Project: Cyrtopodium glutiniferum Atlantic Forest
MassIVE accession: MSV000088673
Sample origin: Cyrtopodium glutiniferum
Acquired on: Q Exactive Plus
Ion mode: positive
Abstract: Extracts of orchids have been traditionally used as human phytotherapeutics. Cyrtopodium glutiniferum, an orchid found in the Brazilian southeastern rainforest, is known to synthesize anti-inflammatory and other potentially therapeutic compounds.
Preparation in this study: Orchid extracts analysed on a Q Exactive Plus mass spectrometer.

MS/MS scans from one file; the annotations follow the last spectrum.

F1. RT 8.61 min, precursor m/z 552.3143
69.0706;5 = C5H9+,86.0607;2,86.0971;100 = C5H12N+,87.1004;5,95.0609;2,110.0717;43 = C5H8N3+,111.0751;2,114.0554;7 = C5H8NO2+,143.1181;10 = C7H15N2O+,156.0770;58 = C6H10N3O2+,157.0809;3,171.0768;4,251.1507;2,256.1662;7 = C12H22N3O3+,269.1614;9,284.1608;7 = C13H22N3O4+,397.2451;3,552.3151;69 = C25H42N7O7+ precursor
F2. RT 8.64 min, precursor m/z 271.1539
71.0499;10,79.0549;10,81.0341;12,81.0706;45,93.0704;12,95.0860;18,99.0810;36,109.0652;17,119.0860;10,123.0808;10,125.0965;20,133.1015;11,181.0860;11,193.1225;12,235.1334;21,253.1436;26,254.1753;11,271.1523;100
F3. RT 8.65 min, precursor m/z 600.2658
70.0660;6,84.0814;5,86.0971;3,107.0496;2,129.1027;14,131.0859;2,137.0599;2,159.0807;6 = C11H11O+,167.0706;2,187.0751;7,189.0915;5 = C12H13O2+,204.0784;3,229.1553;2,231.1016;3,249.1126;100 = C14H17O4+,250.1164;12,251.1286;3,267.1231;13 = C14H19O5+
F4. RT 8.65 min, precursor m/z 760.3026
107.0494;7 = C7H7O+,145.0654;20 = C10H9O+,167.0704;32 = C9H11O3+,173.0601;51 = C11H9O2+,190.0625;19 = C11H10O3+•,203.0699;5,205.0468;5,205.0862;73 = C12H13O3+,206.0891;5,217.0862;31 = C13H13O3+,219.0633;5,235.0971;18 = C13H15O4+,236.1006;5,265.1073;100 = C14H17O5+,266.1103;13,330.1097;6,401.1606;26 = C22H25O7+,402.1602;4
F5. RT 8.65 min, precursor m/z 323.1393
84.0814;3,107.0497;100 = C7H7O+,108.0529;8,130.0655;15 = C9H8N+,137.0600;3,144.0811;23 = C10H10N+,145.0760;20 = C9H9N2+,146.0968;6 = C10H12N+,156.0815;4,158.0840;8,171.0920;13 = C11H11N2+,173.1077;56 = C11H13N2+,174.1113;8,217.0975;27 = C12H13N2O2+,218.1000;3,218.1183;6 = C13H16NO2+,264.1015;3,323.1396;65 = C19H19N2O3+ precursor
F6. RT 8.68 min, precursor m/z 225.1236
81.0705;13 = C6H9+,87.0447;19 = C4H7O2+,91.0549;47 = C7H7+,96.0814;24 = C6H10N+,99.0447;17 = C5H7O2+,105.0705;14 = C8H9+,117.0703;12 = C9H9+,121.1016;18 = C9H13+,124.0760;13 = C7H10NO+,145.0652;19 = C10H9O+,161.0962;12,164.1073;100 = C10H14NO+,165.1105;15,179.1066;12,182.1180;72 = C10H16NO2+,190.0865;13 = C11H12NO2+,208.0968;24 = C11H14NO3+,225.1271;19
F7. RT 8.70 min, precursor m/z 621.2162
185.0423;2 = C6H10NaO5+,205.0475;14 = C9H10NaO4+,206.0513;1,217.0472;2 = C10H10NaO4+,218.0553;3 = C10H11NaO4+•,219.0629;3 = C10H12NaO4+,232.0710;26 = C11H13NaO4+•,233.0763;5,245.0793;1 = C12H14NaO4+,249.0741;5 = C11H14NaO5+,381.1163;18 = C16H22NaO9+,382.1198;4,395.1322;19 = C17H24NaO9+,396.1358;3,411.1304;1,459.1635;10 = C22H28NaO9+,460.1670;2,621.2156;100 = C28H38NaO14+ precursor
F8. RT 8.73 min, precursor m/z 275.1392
67.0551;7 = C5H7+,84.0815;88 = C5H10N+,85.0847;6,95.0860;5 = C7H11+,102.0920;28 = C5H12NO+,130.0657;31 = C9H8N+,130.0867;77 = C6H12NO2+,131.0904;7,158.0605;5 = C10H8NO+,169.0762;11 = C11H9N2+,172.1124;100 = C12H14N+,173.1163;20,211.1232;13 = C14H15N2+,229.1340;64 = C14H17N2O+,230.1373;15,257.1289;37 = C15H17N2O2+,258.1326;10,275.1394;61 = C15H19N2O3+ precursor
F9. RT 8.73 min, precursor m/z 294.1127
73.0292;3,107.0497;12 = C7H7O+,130.0656;100 = C9H8N+,131.0491;2,131.0690;12,144.0810;2,154.0655;3,158.0603;4 = C10H8NO+,200.0706;5 = C12H10NO2+,206.0969;10 = C15H12N+,207.1006;2,220.0756;2,233.0833;2,234.0918;29 = C16H12NO+,235.0959;7,248.1074;4 = C17H14NO+,249.1102;2,294.1126;21 = C18H16NO3+ precursor
F10. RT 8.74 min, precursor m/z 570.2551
123.0443;4,127.0759;5 = C7H11O2+,137.0600;9 = C8H9O2+,145.0284;6 = C9H5O2+,151.0394;8 = C8H7O3+,159.0809;5 = C11H11O+,167.0706;22 = C9H11O3+,177.0550;19 = C10H9O3+,179.0706;9 = C10H11O3+,181.0496;10 = C9H9O4+,183.0665;5 = C9H11O4+,189.0914;17 = C12H13O2+,195.0660;8 = C10H11O4+,201.0910;6 = C13H13O2+,219.1020;100 = C13H15O3+,220.1055;14,225.0764;21 = C11H13O5+,237.1124;3
F11. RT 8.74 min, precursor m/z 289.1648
71.0498;6 = C4H7O+,81.0704;7 = C6H9+,93.0704;6 = C7H9+,105.0704;7 = C8H9+,107.0497;100 = C7H7O+,109.0652;11 = C7H9O+,121.0652;6 = C8H9O+,127.0392;7 = C6H7O3+,166.0867;16,169.0863;6 = C9H13O3+,181.0857;7,184.0793;14,189.1279;6 = C13H17O+,193.1224;7 = C12H17O2+,235.1349;9,253.1434;14,271.1072;8,271.1517;7
F12. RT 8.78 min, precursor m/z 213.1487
67.0551;24 = C5H7+,70.0659;28,71.0499;22 = C4H7O+,79.0549;42 = C6H7+,81.0706;85 = C6H9+,88.0764;25,93.0705;76 = C7H9+,95.0862;52 = C7H11+,97.0654;21 = C6H9O+,99.0811;33 = C6H11O+,107.0861;34 = C8H11+,121.0652;26,135.1172;100 = C10H15+,149.1328;24 = C11H17+,177.1277;35 = C12H17O+,195.0920;36,195.1385;29 = C12H19O2+,213.1491;23 = C12H21O3+ precursor
F13. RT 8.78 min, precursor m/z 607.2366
111.0423;1,185.0427;1,189.0526;24 = C9H10NaO3+,190.0579;3,429.1527;2 = C21H26NaO8+,430.1590;1,444.1760;5 = C22H29NaO8+•,445.1841;29 = C22H30NaO8+,446.1876;7,607.2375;100 = C28H40NaO13+ precursor
F14. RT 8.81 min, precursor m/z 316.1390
57.0344;25 = C3H5O+,86.0969;13,87.0446;11 = C4H7O2+,91.0548;100 = C7H7+,103.0395;26 = C4H7O3+,107.0496;14 = C7H7O+,114.0918;27,117.0551;16 = C5H9O3+,137.0601;15 = C8H9O2+,162.0552;13 = C9H8NO2+,163.0392;26 = C9H7O3+,163.0582;13,179.0705;11 = C10H11O3+,235.0968;34 = C13H15O4+,263.0917;10 = C14H15O5+,281.1027;92 = C14H17O6+,282.1054;15,300.1344;32
F15. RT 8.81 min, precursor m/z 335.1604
69.0341;11 = C4H5O+,70.0659;9 = C4H8N+,72.0815;10 = C4H10N+,79.0551;8 = C6H7+,81.0701;4,84.0814;100 = C5H10N+,85.0290;12 = C4H5O2+,85.0847;5,93.0703;10 = C7H9+,107.0495;10 = C7H7O+,121.1018;15 = C9H13+,127.0389;4,137.0598;5 = C8H9O2+,139.1118;5 = C9H15O+,176.1103;9,291.1708;4 = C16H23N2O3+,318.1373;5,335.1571;15
F16. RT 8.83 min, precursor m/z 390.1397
69.0343;25 = C4H5O+,73.0292;9 = C3H5O2+,81.0342;26 = C5H5O+,85.0291;100 = C4H5O2+,87.0083;32 = C3H3O3+,97.0290;43 = C5H5O2+,99.0447;19 = C5H7O2+,105.0188;40 = C3H5O4+,108.0448;8 = C6H6NO+,109.0289;35 = C6H5O2+,127.0394;95 = C6H7O3+,145.0499;57 = C6H9O4+,149.0237;14,159.0291;31 = C6H7O5+,231.0504;30 = C9H11O7+,248.0768;10,249.0601;8,390.1348;7
F17. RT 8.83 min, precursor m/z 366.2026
83.0611;27 = C4H7N2+,84.0450;35 = C4H6NO+,86.0971;51 = C5H12N+,101.0715;5 = C4H9N2O+,102.0556;3,107.0497;100 = C7H7O+,108.0528;4,129.0662;10 = C5H9N2O2+,132.1023;35 = C6H14NO2+,196.1452;6 = C10H18N3O+,197.1288;47 = C10H17N2O2+,242.1505;52 = C11H20N3O3+,243.1340;60 = C11H19N2O4+,244.1385;3,260.1611;33 = C11H22N3O4+,261.1428;12,349.1765;3,366.2031;34 = C18H28N3O5+ precursor
F18. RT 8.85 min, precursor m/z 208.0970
84.9603;2,91.0548;4,93.0341;2,93.0705;3,103.0547;3 = C8H7+,106.0418;4,120.0812;100 = C8H10N+,121.0654;7,121.0846;11,131.0495;2 = C9H7O+,149.0601;9 = C9H9O2+,149.0967;2,153.0913;2,162.0916;9 = C10H12NO+,166.0866;19 = C9H12NO2+,167.0912;3,177.0551;4,208.0972;3 = C11H14NO3+ precursor
F19. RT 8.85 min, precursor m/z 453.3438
69.0706;13 = C5H9+,84.0815;31 = C5H10N+,96.0814;23 = C6H10N+,113.1079;13 = C6H13N2+,114.0919;63 = C6H12NO+,121.0655;8 = C8H9O+,128.0710;5 = C6H10NO2+,149.0965;10 = C10H13O+,209.1652;37 = C12H21N2O+,226.1919;11 = C12H24N3O+,227.1754;6 = C12H23N2O2+,228.1597;10 = C12H22NO3+,239.1647;18 = C14H23O3+,322.2495;20 = C18H32N3O2+,323.2545;5,435.3338;21 = C24H43N4O3+,436.3377;8,453.3443;100 = C24H45N4O4+ precursor
F20. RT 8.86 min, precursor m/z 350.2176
59.0500;4 = C3H7O+,85.0291;11 = C4H5O2+,91.0547;4 = C7H7+,93.0705;59 = C7H9+,94.0737;4,95.0862;58 = C7H11+,96.0895;4,97.0290;2,107.0861;47 = C8H11+,108.0894;4,127.0396;4,135.1172;100 = C10H15+,136.1205;11,145.0499;6 = C6H9O4+,153.1277;26 = C10H17O+,154.1311;3,163.0604;2,170.1543;3

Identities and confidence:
F1 (552.3143): Composition C25H42N7O7+; not identified further.
F2 (271.1539): Unassigned.
F3 (600.2658): Composition C28H42NO13+; not identified further.
F4 (760.3026): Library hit: Eleutheroside E; C34H46O18; [M+NH4]+; COc1cc(C2OCC3C(c4cc(OC)c(OC5OC(CO)C(O)C(O)C5O)c(OC)c4)OCC23)cc(OC)c1OC1OC(CO)C(O)C(O)C1O. Isomers are not excluded.
F5 (323.1393): Composition C19H19N2O3+; not identified further.
Ranked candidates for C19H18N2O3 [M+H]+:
0.22 O=C(OCc1ccc(O)cc1)C1NCCc2c1[nH]c1ccccc21
0.12 O=C(O)C1Cc2c([nH]c3ccccc23)CN1Cc1ccc(O)cc1
0.66 none of these
F6 (225.1236): Composition C11H17N2O3+; not identified further.
F7 (621.2162): C28H38NaO14+; most likely C28H38O14 as [M+Na]+. No structure assigned.
Ranked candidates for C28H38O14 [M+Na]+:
0.44 COc1cc(C=CCO)cc(OC)c1OC(CO)C(O)c1cc(OC)c(OC2OC(CO)C(O)C(O)C2O)c(OC)c1
0.04 COc1cc(C(O)C(COC2OC(CO)C(O)C(O)C2O)Oc2c(OC)cc(CC=CO)cc2OC)cc(OC)c1O
0.04 COc1cc(OC(CO)C(O)c2cc(OC)c(OC3OC(CO)C(O)C(O)C3O)c(OC)c2)c(OC)cc1C=CCO
0.48 none of these
F8 (275.1392): C15H19N2O3+; most likely C15H18N2O3 as [M+H]+. No structure assigned.
F9 (294.1127): C18H16NO3+; most likely C18H15NO3 as [M+H]+. No structure assigned.
F10 (570.2551): C27H40NO12+; most likely C27H36O12 as [M+NH4]+. No structure assigned.
F11 (289.1648): Composition C14H25O6+; not identified further.
F12 (213.1487): Precursor ion composition C12H21O3+; no structure assigned.
F13 (607.2366): C28H40NaO13+; most likely C28H40O13 as [M+Na]+. No structure assigned. Likely class: Lignan glycosides.
Ranked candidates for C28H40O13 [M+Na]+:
0.45 COc1cc(CC(CO)C(CO)Cc2cc(OC)c(OC3OC(CO)C(O)C(O)C3O)c(OC)c2)cc(OC)c1O
0.04 COCC(Cc1cc(OC)c(O)c(OC)c1)C(COC1OC(CO)C(O)C(O)C1O)Cc1cc(O)c(O)c(OC)c1
0.03 COc1cc(CC(CO)C(COC2OC(CO)C(O)C(O)C2O)Cc2cc(OC)c(O)c(OC)c2)cc(OC)c1O
0.48 none of these
F14 (316.1390): Composition C14H22NO7+; not identified further.
F15 (335.1604): Ion formula probably C17H23N2O5+. This ion alone may not settle the call.
F16 (390.1397): Level 3: related to the [M+NH4]+ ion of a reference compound, Cc1cc(OC2OC(COC(=O)CC(=O)O)C(O)C(O)C2O)c(C(C)C)cc1O, with -C3H6 (-42.0470 Da). Formula C16H20O10, [M+NH4]+.
F17 (366.2026): C18H28N3O5+; most likely C18H27N3O5 as [M+H]+. No structure assigned.
F18 (208.0970): Formula C11H13NO3, ion [M+H]+. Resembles N-acetylphenylalanine (CC(=O)NC(Cc1ccccc1)C(=O)O) but not peak for peak; possibly an isomer.
F19 (453.3438): Composition C24H45N4O4+; not identified further. Likely class: Lactams.
F20 (350.2176): C16H32NO7+; most likely C16H28O7 as [M+NH4]+. No structure assigned.
Ranked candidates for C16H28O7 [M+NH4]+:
0.05 CC(C)C1(OC2OC(CO)C(O)C(O)C2O)CC=C(CO)CC1
0.05 CC(C)=CCC(O)C(C)=CCOC1OC(CO)C(O)C(O)C1O
0.90 none of these
